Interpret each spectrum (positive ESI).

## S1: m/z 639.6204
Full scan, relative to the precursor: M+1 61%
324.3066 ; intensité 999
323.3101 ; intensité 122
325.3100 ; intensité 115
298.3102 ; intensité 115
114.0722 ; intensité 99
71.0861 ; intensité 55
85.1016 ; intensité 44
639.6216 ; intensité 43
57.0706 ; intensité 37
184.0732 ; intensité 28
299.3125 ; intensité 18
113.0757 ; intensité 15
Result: No confident match or formula. Retention 785 s. CE 30.

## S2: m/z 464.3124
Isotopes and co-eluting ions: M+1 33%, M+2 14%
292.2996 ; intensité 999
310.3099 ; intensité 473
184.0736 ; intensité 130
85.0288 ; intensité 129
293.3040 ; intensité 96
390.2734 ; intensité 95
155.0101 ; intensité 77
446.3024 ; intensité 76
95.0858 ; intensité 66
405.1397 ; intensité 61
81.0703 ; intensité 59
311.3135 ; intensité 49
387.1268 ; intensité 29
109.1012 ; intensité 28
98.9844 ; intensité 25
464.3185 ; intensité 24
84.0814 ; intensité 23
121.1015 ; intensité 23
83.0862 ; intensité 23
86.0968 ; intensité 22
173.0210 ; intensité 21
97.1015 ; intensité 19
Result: [M+H]+ of LPE O-18:2, C23H46NO6P. Retention 787 s. CE 30.
Assigned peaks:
  m/z 464.3185 precursor
  m/z 446.3024 C23H45NO5P+ (H2O lost)
  m/z 292.2996 C20H38N+
  m/z 184.0736 C5H15NO4P+
  m/z 155.0101 C3H8O5P+
  m/z 95.0858 C7H11+
  m/z 85.0288 C4H5O2+
  m/z 81.0703 C6H9+

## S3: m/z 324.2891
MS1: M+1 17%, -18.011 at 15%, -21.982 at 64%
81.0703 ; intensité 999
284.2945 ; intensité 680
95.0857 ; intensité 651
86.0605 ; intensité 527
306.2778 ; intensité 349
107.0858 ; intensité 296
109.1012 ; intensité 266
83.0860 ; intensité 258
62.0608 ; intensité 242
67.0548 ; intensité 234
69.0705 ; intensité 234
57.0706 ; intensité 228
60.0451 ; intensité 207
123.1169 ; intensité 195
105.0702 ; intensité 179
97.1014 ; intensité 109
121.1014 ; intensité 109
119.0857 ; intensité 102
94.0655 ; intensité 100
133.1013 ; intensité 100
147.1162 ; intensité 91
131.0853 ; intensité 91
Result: The ion is C20H38NO2+. Retention 789 s. CE 30.
Assigned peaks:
  m/z 147.1162 C11H15+
  m/z 133.1013 C10H13+
  m/z 131.0853 C10H11+
  m/z 123.1169 C9H15+
  m/z 121.1014 C9H13+
  m/z 119.0857 C9H11+
  m/z 109.1012 C8H13+
  m/z 107.0858 C8H11+
  m/z 105.0702 C8H9+
  m/z 97.1014 C7H13+
  m/z 95.0857 C7H11+
  m/z 94.0655 C6H8N+
  m/z 86.0605 C4H8NO+
  m/z 83.0860 C6H11+
  m/z 81.0703 C6H9+
  m/z 69.0705 C5H9+
  m/z 67.0548 C5H7+
  m/z 62.0608 C2H8NO+
  m/z 60.0451 C2H6NO+
  m/z 57.0706 C4H9+

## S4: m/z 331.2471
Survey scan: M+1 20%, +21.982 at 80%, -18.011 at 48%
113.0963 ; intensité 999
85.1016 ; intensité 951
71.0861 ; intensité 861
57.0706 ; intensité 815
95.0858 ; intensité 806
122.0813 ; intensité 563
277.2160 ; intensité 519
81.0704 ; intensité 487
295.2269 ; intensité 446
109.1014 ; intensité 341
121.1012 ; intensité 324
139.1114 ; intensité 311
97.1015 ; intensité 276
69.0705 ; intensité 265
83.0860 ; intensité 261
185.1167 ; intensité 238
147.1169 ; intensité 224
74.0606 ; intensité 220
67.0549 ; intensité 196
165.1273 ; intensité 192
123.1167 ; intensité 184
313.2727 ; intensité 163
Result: C18H35O5+; most likely C18H34O5 as [M+H]+. No structure assigned. Class: Fatty Acyls. Retention 790 s. CE 30.
Assigned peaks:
  m/z 295.2269 C18H31O3+ (2 H2O lost)
  m/z 277.2160 C18H29O2+ (3 H2O lost)
  m/z 185.1167 C10H17O3+
  m/z 165.1273 C11H17O+
  m/z 147.1169 C11H15+
  m/z 139.1114 C9H15O+
  m/z 123.1167 C9H15+
  m/z 121.1012 C9H13+
  m/z 113.0963 C7H13O+
  m/z 109.1014 C8H13+
  m/z 97.1015 C7H13+
  m/z 95.0858 C7H11+
  m/z 85.1016 C6H13+
  m/z 83.0860 C6H11+
  m/z 81.0704 C6H9+
  m/z 71.0861 C5H11+
  m/z 69.0705 C5H9+
  m/z 67.0549 C5H7+
  m/z 57.0706 C4H9+

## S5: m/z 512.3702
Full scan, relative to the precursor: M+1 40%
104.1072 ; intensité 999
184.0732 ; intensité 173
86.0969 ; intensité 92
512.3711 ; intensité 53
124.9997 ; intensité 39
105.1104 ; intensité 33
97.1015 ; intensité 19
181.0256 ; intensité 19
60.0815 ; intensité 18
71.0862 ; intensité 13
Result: The ion is C25H55NO7P+. Class: Glycerophospholipids. Retention 791 s. CE 30.
Assigned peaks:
  m/z 512.3711 precursor
  m/z 184.0732 C5H15NO4P+
  m/z 104.1072 C5H14NO+
  m/z 86.0969 C5H12N+

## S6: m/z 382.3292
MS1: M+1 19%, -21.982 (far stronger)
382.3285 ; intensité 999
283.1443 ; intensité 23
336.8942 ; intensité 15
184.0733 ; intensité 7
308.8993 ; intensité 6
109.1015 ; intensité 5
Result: Not annotated. Retention 791 s. CE 30.

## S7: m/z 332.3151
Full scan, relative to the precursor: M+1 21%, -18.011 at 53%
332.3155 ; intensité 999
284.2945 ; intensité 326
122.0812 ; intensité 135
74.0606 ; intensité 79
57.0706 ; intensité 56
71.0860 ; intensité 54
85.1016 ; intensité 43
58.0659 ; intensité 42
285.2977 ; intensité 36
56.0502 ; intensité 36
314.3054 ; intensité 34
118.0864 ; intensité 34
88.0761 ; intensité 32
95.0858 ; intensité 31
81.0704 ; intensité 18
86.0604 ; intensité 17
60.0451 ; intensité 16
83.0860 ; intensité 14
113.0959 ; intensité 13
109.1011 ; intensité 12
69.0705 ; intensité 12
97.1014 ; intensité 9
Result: The ion is C19H42NO3+. Retention 792 s. CE 30.
Assigned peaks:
  m/z 332.3155 precursor
  m/z 314.3054 C19H40NO2+ (H2O lost)
  m/z 284.2945 C18H38NO+ (CH4O2 lost)
  m/z 122.0812 C4H12NO3+
  m/z 118.0864 C5H12NO2+
  m/z 113.0959 C7H13O+
  m/z 95.0858 C7H11+
  m/z 88.0761 C4H10NO+
  m/z 86.0604 C4H8NO+
  m/z 85.1016 C6H13+
  m/z 83.0860 C6H11+
  m/z 81.0704 C6H9+
  m/z 74.0606 C3H8NO+
  m/z 71.0860 C5H11+
  m/z 60.0451 C2H6NO+
  m/z 58.0659 C3H8N+
  m/z 57.0706 C4H9+
  m/z 56.0502 C3H6N+

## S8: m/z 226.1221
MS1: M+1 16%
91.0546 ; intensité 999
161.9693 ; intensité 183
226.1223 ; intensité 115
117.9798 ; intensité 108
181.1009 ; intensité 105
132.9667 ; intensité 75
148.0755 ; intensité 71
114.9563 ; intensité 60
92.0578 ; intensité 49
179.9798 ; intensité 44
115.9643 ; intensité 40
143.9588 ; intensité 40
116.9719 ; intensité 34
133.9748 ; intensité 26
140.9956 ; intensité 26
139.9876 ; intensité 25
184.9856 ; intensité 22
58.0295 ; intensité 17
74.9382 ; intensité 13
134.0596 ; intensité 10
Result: The ion is C15H16NO+. Class: Benzene and substituted derivatives. Retention 793 s. CE 30.
Assigned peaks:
  m/z 226.1223 precursor
  m/z 181.1009 C14H13+ (CH3NO lost)
  m/z 148.0755 C9H10NO+ (C6H6 lost)
  m/z 91.0546 C7H7+

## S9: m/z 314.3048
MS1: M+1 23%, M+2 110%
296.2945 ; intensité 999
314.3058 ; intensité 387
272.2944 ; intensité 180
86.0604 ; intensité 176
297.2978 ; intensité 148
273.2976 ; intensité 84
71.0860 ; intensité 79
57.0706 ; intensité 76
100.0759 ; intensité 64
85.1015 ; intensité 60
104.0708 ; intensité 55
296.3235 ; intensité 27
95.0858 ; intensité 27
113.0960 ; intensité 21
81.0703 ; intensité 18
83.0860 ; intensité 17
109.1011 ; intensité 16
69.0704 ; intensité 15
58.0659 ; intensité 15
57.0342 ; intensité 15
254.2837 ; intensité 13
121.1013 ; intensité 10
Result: C19H40NO2+; most likely C19H39NO2 as [M+H]+. No structure assigned. Retention 793 s. CE 30.
Assigned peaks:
  m/z 314.3058 precursor
  m/z 296.2945 C19H38NO+ (H2O lost)
  m/z 272.2944 C17H38NO+ (C2H2O lost)
  m/z 104.0708 C4H10NO2+
  m/z 100.0759 C5H10NO+
  m/z 86.0604 C4H8NO+
  m/z 85.1015 C6H13+
  m/z 71.0860 C5H11+
  m/z 57.0706 C4H9+

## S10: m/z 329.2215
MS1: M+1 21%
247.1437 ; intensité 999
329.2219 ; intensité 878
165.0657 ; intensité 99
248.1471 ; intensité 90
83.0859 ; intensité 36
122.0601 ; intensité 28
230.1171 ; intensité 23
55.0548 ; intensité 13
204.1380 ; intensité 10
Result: Formula C20H28N2O2 ([M+H]+), rings plus double bonds: 8. No structure assigned. Retention 793 s. CE 30.
Assigned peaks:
  m/z 329.2219 precursor
  m/z 247.1437 C14H19N2O2+ (C6H10 lost)
  m/z 165.0657 C8H9N2O2+

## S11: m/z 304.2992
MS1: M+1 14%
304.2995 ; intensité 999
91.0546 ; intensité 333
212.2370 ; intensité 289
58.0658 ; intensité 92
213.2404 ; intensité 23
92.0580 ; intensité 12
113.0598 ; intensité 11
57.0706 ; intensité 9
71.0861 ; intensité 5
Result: Benzododecinium, CCCCCCCCCCCC[N+](C)(C)Cc1ccccc1 or a close isomer (C21H38N, [M]+). Class: Benzene and substituted derivatives. Retention 794 s. CE 30.
Structure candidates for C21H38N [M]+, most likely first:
  Benzododecinium, CCCCCCCCCCCC[N+](C)(C)Cc1ccccc1: 0.96
  none of these: 0.04
Assigned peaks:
  m/z 304.2995 precursor
  m/z 212.2370 C14H30N+ (C7H8 lost)
  m/z 91.0546 C7H7+
  m/z 58.0658 C3H8N+

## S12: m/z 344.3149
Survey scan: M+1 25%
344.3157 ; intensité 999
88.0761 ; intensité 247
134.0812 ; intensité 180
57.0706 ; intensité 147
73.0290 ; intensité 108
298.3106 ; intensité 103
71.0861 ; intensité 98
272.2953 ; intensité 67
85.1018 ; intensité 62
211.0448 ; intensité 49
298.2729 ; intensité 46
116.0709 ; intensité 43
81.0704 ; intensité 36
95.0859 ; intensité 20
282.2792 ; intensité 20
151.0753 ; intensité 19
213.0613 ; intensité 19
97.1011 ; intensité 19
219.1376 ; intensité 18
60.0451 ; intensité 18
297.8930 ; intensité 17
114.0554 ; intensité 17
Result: The ion is C20H42NO3+. Retention 794 s. CE 30.
Assigned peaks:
  m/z 344.3157 precursor
  m/z 298.3106 C19H40NO+ (CH2O2 lost)
  m/z 282.2792 C18H36NO+ (C2H6O2 lost)
  m/z 272.2953 C17H38NO+ (C3H4O2 lost)
  m/z 134.0812 C5H12NO3+
  m/z 116.0709 C5H10NO2+
  m/z 114.0554 C5H8NO2+
  m/z 97.1011 C7H13+
  m/z 95.0859 C7H11+
  m/z 88.0761 C4H10NO+
  m/z 85.1018 C6H13+
  m/z 81.0704 C6H9+
  m/z 73.0290 C3H5O2+
  m/z 71.0861 C5H11+
  m/z 60.0451 C2H6NO+
  m/z 57.0706 C4H9+

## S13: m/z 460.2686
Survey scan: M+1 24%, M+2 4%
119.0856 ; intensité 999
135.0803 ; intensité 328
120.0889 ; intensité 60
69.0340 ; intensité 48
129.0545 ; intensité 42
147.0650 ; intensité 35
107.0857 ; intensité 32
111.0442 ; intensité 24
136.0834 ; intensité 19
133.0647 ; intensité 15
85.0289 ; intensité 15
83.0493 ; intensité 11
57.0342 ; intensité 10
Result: The ion is best explained as C26H38NO6+. Retention 795 s. CE 30.
Assigned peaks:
  m/z 135.0803 C9H11O+
  m/z 129.0545 C6H9O3+
  m/z 119.0856 C9H11+
  m/z 69.0340 C4H5O+

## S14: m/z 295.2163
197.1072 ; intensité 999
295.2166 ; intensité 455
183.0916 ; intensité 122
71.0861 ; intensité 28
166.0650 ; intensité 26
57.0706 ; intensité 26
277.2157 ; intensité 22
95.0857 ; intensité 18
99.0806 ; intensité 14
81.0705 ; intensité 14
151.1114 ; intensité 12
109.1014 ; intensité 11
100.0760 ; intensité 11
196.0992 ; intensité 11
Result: C20H27N2+ fits the precursor and fragments; [M+H]+ of C20H26N2. Structure not assigned. Retention 797 s. CE 30.
Assigned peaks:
  m/z 295.2166 precursor
  m/z 197.1072 C13H13N2+ (C7H14 lost)
  m/z 183.0916 C12H11N2+

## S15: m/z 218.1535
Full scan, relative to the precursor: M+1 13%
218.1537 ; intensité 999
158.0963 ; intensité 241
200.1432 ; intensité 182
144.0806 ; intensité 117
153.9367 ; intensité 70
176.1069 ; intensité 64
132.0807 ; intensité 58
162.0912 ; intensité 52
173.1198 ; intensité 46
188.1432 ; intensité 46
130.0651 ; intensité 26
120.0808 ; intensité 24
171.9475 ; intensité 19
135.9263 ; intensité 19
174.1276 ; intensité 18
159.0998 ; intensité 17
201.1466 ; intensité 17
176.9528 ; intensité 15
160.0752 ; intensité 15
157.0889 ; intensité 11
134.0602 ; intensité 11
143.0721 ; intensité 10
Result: C14H20NO+; most likely C14H19NO as [M+H]+. No structure assigned. Retention 798 s. CE 30.
Assigned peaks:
  m/z 218.1537 precursor
  m/z 200.1432 C14H18N+ (H2O lost)
  m/z 188.1432 C13H18N+ (CH2O lost)
  m/z 176.1069 C11H14NO+ (C3H6 lost)
  m/z 174.1276 C12H16N+ (C2H4O lost)
  m/z 173.1198 C12H15N+•
  m/z 162.0912 C10H12NO+ (C4H8 lost)
  m/z 160.0752 C10H10NO+ (C4H10 lost)
  m/z 158.0963 C11H12N+ (C3H8O lost)
  m/z 144.0806 C10H10N+ (C4H10O lost)
  m/z 134.0602 C8H8NO+ (C6H12 lost)
  m/z 132.0807 C9H10N+ (C5H10O lost)
  m/z 130.0651 C9H8N+ (C5H12O lost)
  m/z 120.0808 C8H10N+ (C6H10O lost)

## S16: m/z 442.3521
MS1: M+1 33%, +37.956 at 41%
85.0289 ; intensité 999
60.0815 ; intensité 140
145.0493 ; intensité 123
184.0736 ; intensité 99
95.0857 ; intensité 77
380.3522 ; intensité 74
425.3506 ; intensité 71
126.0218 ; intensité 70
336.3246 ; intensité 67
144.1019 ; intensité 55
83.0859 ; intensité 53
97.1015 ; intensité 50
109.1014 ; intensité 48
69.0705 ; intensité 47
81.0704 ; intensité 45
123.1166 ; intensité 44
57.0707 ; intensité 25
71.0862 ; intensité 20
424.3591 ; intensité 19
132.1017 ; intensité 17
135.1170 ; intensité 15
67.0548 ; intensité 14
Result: CAR 18:1;O, C25H47NO5, [M+H]+; acylcarnitine by its class-specific fragments. Only the carbons, unsaturation and extra oxygens of the chain are known. Retention 799 s. CE 30.
Assigned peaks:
  m/z 380.3522 C24H46NO2+ (CH2O3 lost)
  m/z 145.0493 C6H9O4+
  m/z 144.1019 C7H14NO2+
  m/z 123.1166 C9H15+
  m/z 109.1014 C8H13+
  m/z 97.1015 C7H13+
  m/z 95.0857 C7H11+
  m/z 85.0289 C4H5O2+
  m/z 83.0859 C6H11+
  m/z 81.0704 C6H9+
  m/z 69.0705 C5H9+
  m/z 60.0815 C3H10N+

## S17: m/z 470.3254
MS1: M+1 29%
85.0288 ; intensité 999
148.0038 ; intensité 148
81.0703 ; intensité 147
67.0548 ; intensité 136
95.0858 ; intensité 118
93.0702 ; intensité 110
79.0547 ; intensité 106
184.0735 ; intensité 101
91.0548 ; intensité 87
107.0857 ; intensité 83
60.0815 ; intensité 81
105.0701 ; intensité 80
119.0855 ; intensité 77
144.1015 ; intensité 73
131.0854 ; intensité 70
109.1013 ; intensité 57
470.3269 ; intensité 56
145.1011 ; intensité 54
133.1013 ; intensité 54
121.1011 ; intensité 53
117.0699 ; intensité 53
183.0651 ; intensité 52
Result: The ion is C29H44NO4+. Class: Fatty Acyls. Retention 801 s. CE 30.
Assigned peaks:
  m/z 470.3269 precursor
  m/z 184.0735 C9H12O4+•
  m/z 183.0651 C9H11O4+
  m/z 145.1011 C11H13+
  m/z 144.1015 C7H14NO2+
  m/z 133.1013 C10H13+
  m/z 131.0854 C10H11+
  m/z 121.1011 C9H13+
  m/z 119.0855 C9H11+
  m/z 117.0699 C9H9+
  m/z 109.1013 C8H13+
  m/z 107.0857 C8H11+
  m/z 105.0701 C8H9+
  m/z 95.0858 C7H11+
  m/z 93.0702 C7H9+
  m/z 91.0548 C7H7+
  m/z 85.0288 C4H5O2+
  m/z 81.0703 C6H9+
  m/z 79.0547 C6H7+
  m/z 67.0548 C5H7+
  m/z 60.0815 C3H10N+

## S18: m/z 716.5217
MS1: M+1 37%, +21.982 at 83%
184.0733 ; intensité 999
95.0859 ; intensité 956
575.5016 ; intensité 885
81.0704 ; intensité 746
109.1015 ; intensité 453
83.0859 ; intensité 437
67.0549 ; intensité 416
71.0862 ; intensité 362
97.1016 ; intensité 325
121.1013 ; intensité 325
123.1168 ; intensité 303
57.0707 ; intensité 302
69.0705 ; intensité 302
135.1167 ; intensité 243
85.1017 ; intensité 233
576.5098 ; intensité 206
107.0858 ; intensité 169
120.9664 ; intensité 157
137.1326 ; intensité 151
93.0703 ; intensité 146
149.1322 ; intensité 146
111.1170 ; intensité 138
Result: The ion is C39H75NO8P+. Class: Glycerophospholipids. Retention 801 s. CE 30.
Assigned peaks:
  m/z 184.0733 C5H15NO4P+
  m/z 149.1322 C11H17+
  m/z 137.1326 C10H17+
  m/z 135.1167 C10H15+
  m/z 123.1168 C9H15+
  m/z 121.1013 C9H13+
  m/z 111.1170 C8H15+
  m/z 109.1015 C8H13+
  m/z 107.0858 C8H11+
  m/z 97.1016 C7H13+
  m/z 95.0859 C7H11+
  m/z 93.0703 C7H9+
  m/z 85.1017 C6H13+
  m/z 83.0859 C6H11+
  m/z 81.0704 C6H9+
  m/z 71.0862 C5H11+
  m/z 69.0705 C5H9+
  m/z 67.0549 C5H7+
  m/z 57.0707 C4H9+

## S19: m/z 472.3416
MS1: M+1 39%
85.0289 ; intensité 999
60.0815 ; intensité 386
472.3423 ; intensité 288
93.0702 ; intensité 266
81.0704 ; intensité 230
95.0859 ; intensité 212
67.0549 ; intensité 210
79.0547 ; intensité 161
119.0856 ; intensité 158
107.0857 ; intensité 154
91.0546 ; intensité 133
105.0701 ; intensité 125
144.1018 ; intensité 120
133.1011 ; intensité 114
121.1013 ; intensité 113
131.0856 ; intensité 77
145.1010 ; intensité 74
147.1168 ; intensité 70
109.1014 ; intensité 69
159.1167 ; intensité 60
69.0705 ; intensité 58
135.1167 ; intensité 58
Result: The ion is C29H46NO4+. Class: Fatty Acyls. Retention 803 s. CE 30.
Assigned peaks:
  m/z 472.3423 precursor
  m/z 159.1167 C12H15+
  m/z 147.1168 C11H15+
  m/z 145.1010 C11H13+
  m/z 144.1018 C7H14NO2+
  m/z 135.1167 C10H15+
  m/z 133.1011 C10H13+
  m/z 131.0856 C10H11+
  m/z 121.1013 C9H13+
  m/z 119.0856 C9H11+
  m/z 109.1014 C8H13+
  m/z 107.0857 C8H11+
  m/z 105.0701 C8H9+
  m/z 95.0859 C7H11+
  m/z 93.0702 C7H9+
  m/z 91.0546 C7H7+
  m/z 85.0289 C4H5O2+
  m/z 81.0704 C6H9+
  m/z 79.0547 C6H7+
  m/z 69.0705 C5H9+
  m/z 67.0549 C5H7+
  m/z 60.0815 C3H10N+

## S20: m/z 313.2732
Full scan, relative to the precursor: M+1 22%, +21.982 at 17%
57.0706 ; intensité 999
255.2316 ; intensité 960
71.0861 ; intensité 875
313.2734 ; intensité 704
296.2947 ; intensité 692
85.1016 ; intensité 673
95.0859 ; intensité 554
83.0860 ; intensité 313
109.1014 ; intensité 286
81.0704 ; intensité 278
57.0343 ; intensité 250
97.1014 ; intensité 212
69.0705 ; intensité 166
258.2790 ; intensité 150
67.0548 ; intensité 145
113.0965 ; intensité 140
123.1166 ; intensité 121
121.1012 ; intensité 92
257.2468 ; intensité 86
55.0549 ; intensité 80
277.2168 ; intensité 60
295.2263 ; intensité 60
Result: The ion is C19H37O3+. Class: Glycerolipids. Retention 803 s. CE 30.
Assigned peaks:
  m/z 313.2734 precursor
  m/z 255.2316 C16H31O2+ (C3H6O lost)
  m/z 123.1166 C9H15+
  m/z 121.1012 C9H13+
  m/z 113.0965 C7H13O+
  m/z 109.1014 C8H13+
  m/z 97.1014 C7H13+
  m/z 95.0859 C7H11+
  m/z 85.1016 C6H13+
  m/z 83.0860 C6H11+
  m/z 81.0704 C6H9+
  m/z 71.0861 C5H11+
  m/z 69.0705 C5H9+
  m/z 67.0548 C5H7+
  m/z 57.0706 C4H9+
  m/z 57.0343 C3H5O+
  m/z 55.0549 C4H7+

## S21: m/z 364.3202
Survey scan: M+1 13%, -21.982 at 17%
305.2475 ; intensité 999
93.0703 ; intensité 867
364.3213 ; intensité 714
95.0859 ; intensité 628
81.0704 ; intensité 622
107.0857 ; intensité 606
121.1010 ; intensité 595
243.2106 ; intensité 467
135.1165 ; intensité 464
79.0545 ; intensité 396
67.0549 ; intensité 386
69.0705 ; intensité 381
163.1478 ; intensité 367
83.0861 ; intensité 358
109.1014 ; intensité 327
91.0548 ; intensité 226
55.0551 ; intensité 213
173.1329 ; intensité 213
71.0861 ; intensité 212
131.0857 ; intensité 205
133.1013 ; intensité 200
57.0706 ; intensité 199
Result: C23H42NO2+; most likely C23H42NO2 as [M]+. No structure assigned. Class: Organonitrogen compounds. Retention 805 s. CE 30.
Assigned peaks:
  m/z 364.3213 precursor
  m/z 305.2475 C20H33O2+ (C3H9N lost)
  m/z 173.1329 C13H17+
  m/z 163.1478 C12H19+
  m/z 135.1165 C10H15+
  m/z 133.1013 C10H13+
  m/z 131.0857 C10H11+
  m/z 121.1010 C9H13+
  m/z 109.1014 C8H13+
  m/z 107.0857 C8H11+
  m/z 95.0859 C7H11+
  m/z 93.0703 C7H9+
  m/z 91.0548 C7H7+
  m/z 83.0861 C6H11+
  m/z 81.0704 C6H9+
  m/z 79.0545 C6H7+
  m/z 71.0861 C5H11+
  m/z 69.0705 C5H9+
  m/z 67.0549 C5H7+
  m/z 57.0706 C4H9+
  m/z 55.0551 C4H7+

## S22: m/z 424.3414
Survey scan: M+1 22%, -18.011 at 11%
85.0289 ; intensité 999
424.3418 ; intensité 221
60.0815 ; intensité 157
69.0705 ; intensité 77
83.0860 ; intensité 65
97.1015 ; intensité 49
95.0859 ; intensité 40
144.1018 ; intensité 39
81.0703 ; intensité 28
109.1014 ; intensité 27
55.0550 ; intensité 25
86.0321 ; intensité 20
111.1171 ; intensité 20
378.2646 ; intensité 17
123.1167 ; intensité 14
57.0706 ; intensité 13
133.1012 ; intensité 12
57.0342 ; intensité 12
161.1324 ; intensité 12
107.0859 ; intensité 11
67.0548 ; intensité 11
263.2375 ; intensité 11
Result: The ion is C25H46NO4+. Class: Fatty Acyls. Retention 806 s. CE 30.
Assigned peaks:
  m/z 424.3418 precursor
  m/z 97.1015 C7H13+
  m/z 95.0859 C7H11+
  m/z 85.0289 C4H5O2+
  m/z 83.0860 C6H11+
  m/z 69.0705 C5H9+
  m/z 60.0815 C3H10N+

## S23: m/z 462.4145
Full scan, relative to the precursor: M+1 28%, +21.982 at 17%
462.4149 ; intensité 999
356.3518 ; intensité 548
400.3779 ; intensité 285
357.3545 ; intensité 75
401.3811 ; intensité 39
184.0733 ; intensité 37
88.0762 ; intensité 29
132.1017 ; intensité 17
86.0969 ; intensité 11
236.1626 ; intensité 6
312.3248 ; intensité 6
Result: Ion formula probably C26H56NO5+. Retention 806 s. CE 30.
Assigned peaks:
  m/z 462.4149 precursor
  m/z 400.3779 C24H50NO3+ (C2H6O2 lost)
  m/z 356.3518 C22H46NO2+
  m/z 88.0762 C4H10NO+

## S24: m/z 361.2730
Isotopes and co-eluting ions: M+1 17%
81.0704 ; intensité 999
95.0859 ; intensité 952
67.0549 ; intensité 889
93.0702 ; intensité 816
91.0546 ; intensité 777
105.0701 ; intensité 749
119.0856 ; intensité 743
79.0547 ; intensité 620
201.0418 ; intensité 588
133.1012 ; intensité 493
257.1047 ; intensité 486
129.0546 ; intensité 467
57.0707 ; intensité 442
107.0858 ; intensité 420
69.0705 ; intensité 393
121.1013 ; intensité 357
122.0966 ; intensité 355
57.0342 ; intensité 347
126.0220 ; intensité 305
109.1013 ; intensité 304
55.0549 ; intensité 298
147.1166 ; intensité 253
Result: The ion is C23H37O3+. Retention 806 s. CE 30.
Assigned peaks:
  m/z 147.1166 C11H15+
  m/z 133.1012 C10H13+
  m/z 129.0546 C6H9O3+
  m/z 121.1013 C9H13+
  m/z 119.0856 C9H11+
  m/z 109.1013 C8H13+
  m/z 107.0858 C8H11+
  m/z 105.0701 C8H9+
  m/z 95.0859 C7H11+
  m/z 93.0702 C7H9+
  m/z 91.0546 C7H7+
  m/z 81.0704 C6H9+
  m/z 79.0547 C6H7+
  m/z 69.0705 C5H9+
  m/z 67.0549 C5H7+
  m/z 57.0707 C4H9+
  m/z 57.0342 C3H5O+
  m/z 55.0549 C4H7+

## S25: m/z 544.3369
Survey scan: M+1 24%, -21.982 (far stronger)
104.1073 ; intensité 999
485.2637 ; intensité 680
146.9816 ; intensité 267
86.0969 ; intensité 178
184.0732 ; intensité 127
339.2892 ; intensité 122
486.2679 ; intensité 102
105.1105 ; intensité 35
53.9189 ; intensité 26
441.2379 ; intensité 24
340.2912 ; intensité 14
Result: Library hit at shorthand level: LPC 18:1 | C26H52NO7P | [M+Na]+. Double-bond position and branching are not determined. Belongs to lysophosphatidylcholine. Retention 806 s. CE 30.
Assigned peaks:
  m/z 485.2637 C23H43NaO7P+ (C3H9N lost)
  m/z 441.2379 C21H39NaO6P+
  m/z 339.2892 C21H39O3+
  m/z 146.9816 C2H5NaO4P+
  m/z 104.1073 C5H14NO+
  m/z 86.0969 C5H12N+

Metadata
Source: Mus musculus
MS platform: Thermo Q Exactive Orbitrap
Treatment: sham surgery
Material: kidney
Strain: C57BL/6
Time: day 21 after surgery
Method: positive mode
Project: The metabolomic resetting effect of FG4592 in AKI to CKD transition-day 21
